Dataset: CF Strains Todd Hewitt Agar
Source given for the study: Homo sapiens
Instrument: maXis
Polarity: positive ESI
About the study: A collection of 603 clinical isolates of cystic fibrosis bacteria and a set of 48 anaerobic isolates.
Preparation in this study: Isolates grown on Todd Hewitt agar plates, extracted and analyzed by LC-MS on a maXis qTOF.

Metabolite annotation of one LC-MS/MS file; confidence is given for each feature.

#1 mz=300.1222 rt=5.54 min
286.102[0.097]
270.105[0.052]
269.145[0.038]
269.099[0.292]
268.141[0.048]
268.097[1.000] [C16H14NO3+ loss of CH4O]
246.111[0.038]
213.925[0.036]
213.110[0.122]
212.106[0.570] [C14H14NO+ loss of C3H4O3]
205.912[0.042]
196.113[0.046] [C14H14N+]
185.956[0.052]
185.110[0.045]
184.112[0.382] [C13H14N+]
172.114[0.037]
164.078[0.039]
132.030[0.037]
128.065[0.041]
111.077[0.040]
86.950[0.052]
59.089[0.042]
Result: C17H18NO4+; most likely C17H17NO4 as [M+H]+. No structure assigned.
Candidates for C17H17NO4 [M+H]+, with the chance of each: COC(=O)c1cc2cc3c4c(c2oc1=O)CCCN4CCC3 (in silico): 0.20; something else: 0.80

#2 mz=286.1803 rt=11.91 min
286.178[0.462] [C18H24NO2+ precursor]
244.132[0.126] [C15H18NO2+ loss of C3H6]
222.147[0.120] [C13H20NO2+ loss of C5H4]
216.100[0.106] [C13H14NO2+ loss of C5H10]
203.093[0.124]
202.088[0.118]
189.077[0.240]
188.070[0.199] [C11H10NO2+ loss of C7H14]
186.055[0.739] [C11H8NO2+]
176.075[0.155]
175.062[1.000]
174.105[0.116]
174.054[0.116] [C10H8NO2+]
162.071[0.112]
150.160[0.106]
147.068[0.346]
146.060[0.306] [C9H8NO+]
133.161[0.106]
131.050[0.128] [C9H7O+]
104.047[0.106]
93.061[0.130]
90.975[0.110]
Result: C18H24NO2+; most likely C18H23NO2 as [M+H]+. No structure assigned. Class: Quinolines and derivatives.
Candidates for C18H23NO2 [M+H]+, with the chance of each: 1-hydroxy-2-(non-1-en-1-yl)quinolin-4-one, CCCCCCCC=Cc1cc(=O)c2ccccc2n1O: 0.23; CCCCCCC=CCc1[nH]c2ccccc2c(=O)c1O (in silico): 0.08; something else: 0.69
